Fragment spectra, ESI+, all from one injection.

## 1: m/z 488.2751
# Vs (>50%)
86.096 [C5H12N+], 101.071 [C4H9N2O+], 201.123 [C9H17N2O3+], 242.150 [C11H20N3O3+]
# S (15-50%)
70.065 [C4H8N+], 72.081 [C4H10N+], 84.044 [C4H6NO+], 132.102 [C6H14NO2+], 197.128 [C10H17N2O2+], 229.118 [C10H17N2O4+], 243.133 [C11H19N2O4+], 260.160 [C11H22N3O4+]
# M (4-15%)
83.060 [C4H7N2+], 88.039 [C3H6NO2+], 116.071 [C5H10NO2+], 120.081 [C8H10N+], 129.102 [C6H13N2O+], 141.102 [C7H13N2O+], 156.102 [C8H14NO2+], 183.113 [C9H15N2O2+], 200.139 [C9H18N3O2+], 357.177
Annotation: The ion is C26H38N3O6+. Another ion of the same compound would help confirm this. Estimated probability 0.92. Elutes at 2.0 min.

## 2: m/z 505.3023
# Vs (>50%)
86.096 [C5H12N+]
# S (15-50%)
70.065 [C4H8N+], 72.081 [C4H10N+], 116.071 [C5H10NO2+], 120.081 [C8H10N+], 136.076 [C8H10NO+], 199.180 [C11H23N2O+], 227.175 [C12H23N2O2+], 279.133 [C14H19N2O4+]
# M (4-15%)
84.044 [C4H6NO+], 84.081 [C5H10N+], 87.100, 101.071 [C4H9N2O+], 102.055 [C4H8NO2+], 110.071 [C5H8N3+], 129.102 [C6H13N2O+], 229.154 [C11H21N2O3+], 261.090
# W (<4%)
69.070, 150.058, 201.123, 263.139
Annotation: C26H41N4O6+; most likely C26H40N4O6 as [M+H]+. No structure assigned. Estimated probability 0.94. Elutes at 2.1 min.

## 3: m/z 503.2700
# Vs (>50%)
86.096 [C5H12N+], 197.128 [C10H17N2O2+], 243.134 [C11H19N2O4+]
# S (15-50%)
70.065 [C4H8N+], 72.081 [C4H10N+], 84.044 [C4H6NO+], 102.055 [C4H8NO2+], 132.102 [C6H14NO2+], 215.139 [C10H19N2O3+], 225.123 [C11H17N2O3+]
# M (4-15%)
74.060 [C3H8NO+], 84.081 [C5H10N+], 110.071 [C5H8N3+], 116.071 [C5H10NO2+], 120.081 [C8H10N+], 129.066 [C5H9N2O2+], 129.102 [C6H13N2O+], 136.076 [C8H10NO+], 143.118 [C7H15N2O+], 201.123 [C9H17N2O3+], 261.144 [C11H21N2O5+], 354.166 [C16H24N3O6+]
Annotation: C22H39N4O9+; most likely C22H38N4O9 as [M+H]+. No structure assigned. Class: Polypeptides. Estimated probability 0.96. Elutes at 2.1 min.

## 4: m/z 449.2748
# Vs (>50%)
86.096 [C5H12N+]
# S (15-50%)
70.065 [C4H8N+], 72.081 [C4H10N+], 120.081 [C8H10N+], 199.180 [C11H23N2O+]
# M (4-15%)
74.060 [C3H8NO+], 84.045 [C4H6NO+], 84.081 [C5H10N+], 87.100, 102.055 [C4H8NO2+], 110.071 [C5H8N3+], 116.071 [C5H10NO2+], 129.102 [C6H13N2O+], 136.076 [C8H10NO+], 143.118 [C7H15N2O+], 166.086 [C9H12NO2+], 185.165 [C10H21N2O+], 213.160 [C11H21N2O2+], 223.108 [C11H15N2O3+], 227.175 [C12H23N2O2+], 237.123 [C12H17N2O3+]
# W (<4%)
233.165
Annotation: C23H37N4O5+; most likely C23H36N4O5 as [M+H]+. No structure assigned. Class: Polypeptides. Estimated probability 0.93. Elutes at 2.2 min.

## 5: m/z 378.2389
# Vs (>50%)
86.096 [C5H12N+], 185.165 [C10H21N2O+]
# S (15-50%)
72.081 [C4H10N+], 120.081 [C8H10N+], 213.160 [C11H21N2O2+]
# M (4-15%)
70.065 [C4H8N+], 166.086 [C9H12NO2+], 233.165 [C14H21N2O+], 265.154 [C14H21N2O3+], 378.237 [precursor]
# W (<4%)
69.070, 87.100, 186.168
Annotation: C20H32N3O4+; most likely C20H31N3O4 as [M+H]+. No structure assigned. Class: Polypeptides. Estimated probability 1.00. Elutes at 2.2 min.
Ranked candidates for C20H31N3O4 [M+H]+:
Ile-Val-Phe, CCC(C)C(N)C(=O)NC(C(=O)NC(Cc1ccccc1)C(=O)O)C(C)C: 0.44
Leu-Val-Phe, CC(C)CC(N)C(=O)NC(C(=O)NC(Cc1ccccc1)C(=O)O)C(C)C: 0.04
Val-Ile-Phe, CCC(C)C(NC(=O)C(N)C(C)C)C(=O)NC(Cc1ccccc1)C(=O)O: 0.03
something else: 0.49

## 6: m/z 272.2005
# Vs (>50%)
272.200 [precursor]
# M (4-15%)
172.112 [C12H14N+], 188.143 [C13H18N+ (loss of C5H8O)], 212.143 [C15H18N+ (loss of C3H8O)], 214.159 [C15H20N+ (loss of C3H6O)], 254.190 [C18H24N+ (loss of H2O)]
# W (<4%)
86.097 [C5H12N+], 120.081 [C8H10N+], 134.096 [C9H12N+], 158.096 [C11H12N+], 160.112 [C11H14N+], 165.000, 173.116, 184.112 [C13H14N+ (loss of C5H12O)], 185.120 [C13H15N+•], 186.128 [C13H16N+ (loss of C5H10O)], 198.128 [C14H16N+ (loss of C4H10O)], 200.143 [C14H18N+ (loss of C4H8O)], 215.166 [C15H21N+•], 225.151, 230.154 [C15H20NO+ (loss of C3H6)], 255.194
Annotation: C18H26NO+; most likely C18H25NO as [M+H]+. No structure assigned. Estimated probability 0.92. Elutes at 2.2 min.

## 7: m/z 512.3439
# Vs (>50%)
86.096 [C5H12N+], 171.113 [C8H15N2O2+], 284.196 [C14H26N3O3+]
# S (15-50%)
70.065 [C4H8N+], 72.081 [C4H10N+], 116.071 [C5H10NO2+], 143.118 [C7H15N2O+], 229.155 [C11H21N2O3+]
# M (4-15%)
120.081 [C8H10N+], 199.180 [C11H23N2O+], 227.176 [C12H23N2O2+], 239.175 [C13H23N2O2+], 285.199, 369.287 [C19H37N4O3+], 397.281 [C20H37N4O4+]
# W (<4%)
84.044, 84.081, 110.071, 128.107, 129.102, 136.076, 185.128
Annotation: C25H46N5O6+; most likely C25H45N5O6 as [M+H]+. No structure assigned. Estimated probability 0.99. Elutes at 2.3 min.

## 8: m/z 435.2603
# Vs (>50%)
72.081 [C4H10N+], 86.096 [C5H12N+]
# S (15-50%)
70.065 [C4H8N+], 116.071 [C5H10NO2+], 120.081 [C8H10N+], 143.118 [C7H15N2O+], 171.113 [C8H15N2O2+], 265.154 [C14H21N2O3+]
# M (4-15%)
84.044 [C4H6NO+], 84.081 [C5H10N+], 87.100, 110.071 [C5H8N3+], 121.084, 129.102 [C6H13N2O+], 166.086 [C9H12NO2+], 185.165 [C10H21N2O+], 225.160 [C12H21N2O2+], 263.138, 264.142, 270.181 [C13H24N3O3+], 322.140 [C15H20N3O5+]
# W (<4%)
71.069
Annotation: C22H35N4O5+; most likely C22H34N4O5 as [M+H]+. No structure assigned. Class: Polypeptides. Estimated probability 0.94. Elutes at 2.3 min.

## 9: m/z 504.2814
# Vs (>50%)
86.096 [C5H12N+]
# S (15-50%)
70.065 [C4H8N+], 116.071 [C5H10NO2+], 120.081 [C8H10N+], 131.118 [C6H15N2O+], 242.150 [C11H20N3O3+], 263.139 [C14H19N2O3+]
# M (4-15%)
72.081 [C4H10N+], 84.044 [C4H6NO+], 89.060, 136.076 [C8H10NO+], 208.097 [C11H14NO3+], 225.123 [C11H17N2O3+], 229.154 [C11H21N2O3+], 356.161, 357.164, 389.218 [C20H29N4O4+]
# W (<4%)
84.081, 102.055, 126.035, 129.102, 285.124
Annotation: C25H38N5O6+; most likely C25H37N5O6 as [M+H]+. No structure assigned. Estimated probability 0.99. Elutes at 2.3 min.
Ranked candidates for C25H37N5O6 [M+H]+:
CC(C)CC(N)C(=O)NC(CCC(N)=O)C(=O)NC(Cc1ccccc1)C(=O)N1CCCC1C(=O)O (in silico): 0.18
something else: 0.82

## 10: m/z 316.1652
# Vs (>50%)
159.092 [C10H11N2+]
# S (15-50%)
142.065 [C10H8N+], 185.071 [C11H9N2O+]
# M (4-15%)
132.081 [C9H10N+], 157.076 [C10H9N2+], 160.095
# W (<4%)
86.096
Annotation: Ion formula probably C17H22N3O3+. Estimated probability 0.72. Elutes at 2.3 min.

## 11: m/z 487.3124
# Vs (>50%)
86.096 [C5H12N+]
# S (15-50%)
70.065 [C4H8N+], 199.180 [C11H23N2O+], 215.139 [C10H19N2O3+], 243.134 [C11H19N2O4+]
# M (4-15%)
72.081 [C4H10N+], 84.044 [C4H6NO+], 102.055 [C4H8NO2+], 120.081 [C8H10N+], 132.102 [C6H14NO2+], 197.128 [C10H17N2O2+], 227.176 [C12H23N2O2+], 245.186 [C12H25N2O3+]
# W (<4%)
73.029, 84.081, 87.100, 89.060, 116.070, 129.102, 225.124, 261.144, 356.219
Annotation: The ion is C23H43N4O7+. Estimated probability 0.97. Elutes at 2.3 min.

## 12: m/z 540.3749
# Vs (>50%)
70.065 [C4H8N+], 86.096 [C5H12N+], 120.081 [C8H10N+], 185.165 [C10H21N2O+], 213.160 [C11H21N2O2+]
# S (15-50%)
72.081 [C4H10N+], 116.071 [C5H10NO2+], 229.155 [C11H21N2O3+], 263.139 [C14H19N2O3+], 312.227 [C16H30N3O3+], 326.243 [C17H32N3O3+]
# M (4-15%)
84.045 [C4H6NO+], 84.081 [C5H10N+], 110.071 [C5H8N3+], 129.102 [C6H13N2O+], 136.076 [C8H10NO+], 199.180 [C11H23N2O+], 213.127 [C15H17O+], 215.139 [C10H19N2O3+], 227.175 [C12H23N2O2+], 233.165 [C14H21N2O+], 329.149
Annotation: C27H50N5O6+; most likely C27H49N5O6 as [M+H]+. No structure assigned. Estimated probability 0.98. Elutes at 2.3 min.
Ranked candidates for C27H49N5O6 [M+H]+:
CCC(C)C(NC(=O)C(CC(C)C)NC(=O)C(N)C(C)C)C(=O)NC(C(=O)N1CCCC1C(=O)O)C(C)C: 0.09
CCC(C)C(NC(=O)C(NC(=O)C(N)CC(C)C)C(C)C)C(=O)NC(C(=O)N1CCCC1C(=O)O)C(C)C (in silico): 0.03
something else: 0.88

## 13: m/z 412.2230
# Vs (>50%)
70.065 [C4H8N+], 72.081 [C4H10N+], 86.096 [C5H12N+], 120.081 [C8H10N+]
# S (15-50%)
116.071 [C5H10NO2+], 130.086 [C6H12NO2+], 185.071 [C11H9N2O+], 219.149 [C13H19N2O+], 412.223 [precursor]
# M (4-15%)
84.045 [C4H6NO+], 84.081 [C5H10N+], 102.055 [C4H8NO2+], 110.072 [C5H8N3+], 129.103 [C6H13N2O+], 136.076 [C8H10NO+], 157.077 [C10H9N2+], 166.087 [C9H12NO2+], 247.145 [C14H19N2O2+], 281.128 [C17H17N2O2+]
# W (<4%)
121.084, 201.124, 298.154
Annotation: C23H30N3O4+; most likely C23H29N3O4 as [M+H]+. No structure assigned. Estimated probability 0.94. Elutes at 2.4 min.
Ranked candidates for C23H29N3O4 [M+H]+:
Val-Phe-Phe, CC(C)C(N)C(=O)NC(Cc1ccccc1)C(=O)NC(Cc1ccccc1)C(=O)O: 0.08
Phe-Val-Phe, CC(C)C(NC(=O)C(N)Cc1ccccc1)C(=O)NC(Cc1ccccc1)C(=O)O: 0.04
something else: 0.88

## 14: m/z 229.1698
# Vs (>50%)
229.170 [precursor]
# S (15-50%)
105.070 [C8H9+]
# M (4-15%)
173.107 [C11H13N2+ (loss of C4H8)]
# W (<4%)
57.070, 69.045, 70.065, 79.054, 86.096 [C5H12N+], 96.081 [C6H10N+], 100.112 [C6H14N+], 106.073, 116.071, 125.107 [C7H13N2+], 130.122, 174.111
Annotation: The ion is C15H21N2+. Estimated probability 0.99. Elutes at 2.4 min.

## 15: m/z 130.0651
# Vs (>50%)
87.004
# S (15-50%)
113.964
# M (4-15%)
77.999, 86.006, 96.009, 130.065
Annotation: Unassigned. Elutes at 2.4 min.

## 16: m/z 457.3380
# Vs (>50%)
86.096 [C5H12N+]
# S (15-50%)
72.081 [C4H10N+], 185.165 [C10H21N2O+], 213.160 [C11H21N2O2+], 245.186 [C12H25N2O3+]
# M (4-15%)
70.065 [C4H8N+], 199.180 [C11H23N2O+], 227.175 [C12H23N2O2+], 231.170 [C11H23N2O3+], 326.243 [C17H32N3O3+]
# W (<4%)
87.100, 116.071, 120.081, 132.102, 242.102
Annotation: C23H45N4O5+; most likely C23H44N4O5 as [M+H]+. No structure assigned. Estimated probability 1.00. Elutes at 2.5 min.

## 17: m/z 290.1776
# Vs (>50%)
89.042 [C4H9S+], 176.074 [C7H14NO2S+]
# S (15-50%)
102.055 [C4H8NO2+]
# M (4-15%)
105.070 [C8H9+], 244.172 [C13H26NOS+ (loss of CH2O2)], 290.178 [precursor]
# W (<4%)
61.011, 74.060, 84.081, 86.096, 120.081, 121.065, 135.080, 177.077, 202.144
Annotation: Best formula C14H27NO3S as [M+H]+; not identified further. Elutes at 2.5 min.

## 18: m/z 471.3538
# Vs (>50%)
86.096 [C5H12N+]
# S (15-50%)
70.065 [C4H8N+], 199.180 [C11H23N2O+], 227.175 [C12H23N2O2+], 245.186 [C12H25N2O3+]
# M (4-15%)
72.081 [C4H10N+], 73.029 [C3H5O2+], 87.100, 89.060, 102.055 [C4H8NO2+], 116.071 [C5H10NO2+], 120.081 [C8H10N+]
# W (<4%)
84.044, 84.081, 133.086
Annotation: The ion is C24H47N4O5+. Estimated probability 0.99. Elutes at 2.6 min.

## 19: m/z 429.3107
# Vs (>50%)
429.311 [precursor]
# S (15-50%)
107.085 [C8H11+], 138.128 [C9H16N+], 145.065 [C10H9O+], 159.117 [C12H15+], 201.127 [C14H17O+], 355.275 [C23H35N2O+ (loss of C3H6O2)]
# M (4-15%)
70.065 [C4H8N+], 86.096 [C5H12N+], 131.085 [C10H11+], 157.076 [C10H9N2+], 159.080 [C11H11O+], 166.159 [C11H20N+], 173.132 [C13H17+], 181.133 [C10H17N2O+], 185.071 [C11H9N2O+], 194.154 [C12H20NO+], 210.149 [C12H20NO2+], 212.164 [C12H22NO2+], 253.133, 269.092, 281.128
Annotation: The ion is C26H41N2O3+. Estimated probability 0.96. Elutes at 2.6 min.

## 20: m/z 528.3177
# Vs (>50%)
70.065 [C4H8N+], 229.155 [C11H21N2O3+]
# S (15-50%)
86.096 [C5H12N+], 141.102 [C7H13N2O+]
# M (4-15%)
72.081 [C4H10N+], 89.060, 159.092 [C10H11N2+], 187.087 [C11H11N2O+], 230.158, 272.175 [C16H22N3O+], 300.170 [C17H22N3O2+]
# W (<4%)
84.081, 116.071, 120.081, 132.081, 183.149
Annotation: C28H42N5O5+; most likely C28H41N5O5 as [M+H]+. No structure assigned. Estimated probability 0.98. Elutes at 2.6 min.

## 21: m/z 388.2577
# Vs (>50%)
89.060, 133.086, 180.102 [C10H14NO2+], 301.154 [C17H21N2O3+ (loss of C5H13N)]
# S (15-50%)
86.096 [C5H12N+], 177.112, 371.228
# M (4-15%)
70.065 [C4H8N+], 72.081 [C4H10N+], 87.044 [C4H7O2+], 105.070 [C8H9+], 112.112 [C7H14N+], 120.081 [C8H10N+], 122.060 [C7H8NO+], 181.106, 302.158, 344.307
# W (<4%)
230.137, 259.217, 290.158, 301.186, 328.266
Annotation: C22H34N3O3+; most likely C22H30N2O3 as [M+NH4]+. No structure assigned. Estimated probability 0.93. Elutes at 2.7 min.

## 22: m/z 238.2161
# Vs (>50%)
203.179 [C15H23+ (loss of H2O + NH3)]
# S (15-50%)
81.070 [C6H9+], 89.060, 95.085 [C7H11+], 147.117, 220.206 [C15H26N+ (loss of H2O)], 238.217 [precursor]
# M (4-15%)
105.070 [C8H9+], 107.085 [C8H11+], 109.101 [C8H13+], 119.085 [C9H11+], 121.101 [C9H13+], 123.117 [C9H15+], 133.086, 133.101, 135.117 [C10H15+], 140.143 [C9H18N+ (loss of C6H10O)], 161.132 [C12H17+ (loss of C3H11NO)], 204.183
# W (<4%)
93.070, 163.148, 221.210
Annotation: The ion is C15H28NO+. Class: Prenol lipids. Estimated probability 1.00. Elutes at 2.7 min.

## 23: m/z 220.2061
# Vs (>50%)
220.206 [precursor]
# S (15-50%)
203.179 [C15H23+ (loss of NH3)]
# M (4-15%)
95.085 [C7H11+], 109.101 [C8H13+], 123.117 [C9H15+ (loss of C6H11N)], 147.117 [C11H15+ (loss of C4H11N)]
# W (<4%)
73.029, 81.070 [C6H9+], 87.044, 90.977, 105.070 [C8H9+], 107.085 [C8H11+], 119.085 [C9H11+], 121.101 [C9H13+ (loss of C6H13N)], 133.101 [C10H13+ (loss of C5H13N)], 135.117 [C10H15+ (loss of C5H11N)], 161.132 [C12H17+ (loss of C3H9N)], 165.138, 175.148 [C13H19+ (loss of C2H7N)], 177.164 [C13H21+ (loss of C2H5N)], 191.180 [C14H23+ (loss of CH3N)], 204.183
Annotation: The ion is C15H26N+. Estimated probability 0.98. Elutes at 2.8 min.

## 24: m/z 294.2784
# Vs (>50%)
294.278 [precursor]
# S (15-50%)
84.081 [C5H10N+], 276.268 [C19H34N+ (loss of H2O)]
# M (4-15%)
148.112 [C10H14N+]
# W (<4%)
70.065 [C4H8N+], 73.029, 81.070, 84.960, 91.054 [C7H7+], 105.070, 117.070 [C9H9+], 124.112, 202.146, 276.236, 277.271
Annotation: C19H36NO+; most likely C19H35NO as [M+H]+. No structure assigned. Estimated probability 0.90. Elutes at 2.8 min.
Ranked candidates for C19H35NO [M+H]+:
1,1-dicyclohexyl-3-pyrrolidin-1-ylpropan-1-ol, OC(CCN1CCCC1)(C1CCCCC1)C1CCCCC1: 0.13
CCC(O)C(C)CCC(C)C=C1CC(C)C2CCCN2C1: 0.05
CCCCC(C=C1CN2CCCC2C(C)(O)C1)CCCC: 0.05
CCCC(C)CCC(C)C=C1CN2CCCC2C(C)(O)C1 (in silico): 0.03
something else: 0.74

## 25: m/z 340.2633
# Vs (>50%)
340.264 [precursor]
# S (15-50%)
163.136 [C11H17N+•]
# M (4-15%)
162.128 [C11H16N+], 176.143 [C12H18N+], 246.185 [C16H24NO+ (loss of C7H10)], 322.252 [C23H32N+ (loss of H2O)]
# W (<4%)
93.070 [C7H9+], 95.086 [C7H11+], 105.070 [C8H9+], 119.086 [C9H11+], 124.112 [C8H14N+], 134.096 [C9H12N+], 135.104, 136.112 [C9H14N+], 148.112 [C10H14N+], 157.101 [C12H13+], 161.120 [C11H15N+•], 164.144 [C11H18N+], 174.128 [C12H16N+], 177.151 [C12H19N+•], 190.159 [C13H20N+], 218.190 [C15H24N+]
Annotation: C23H34NO+; most likely C23H33NO as [M+H]+. No structure assigned. Estimated probability 0.78. Elutes at 2.9 min.

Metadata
Source given for the study: environmental samples
Instrument: Q Exactive
Preparation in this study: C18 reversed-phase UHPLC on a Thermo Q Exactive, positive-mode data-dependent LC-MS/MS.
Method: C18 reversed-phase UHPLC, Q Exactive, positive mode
Data set: EMP 500 Metabolomics
Repository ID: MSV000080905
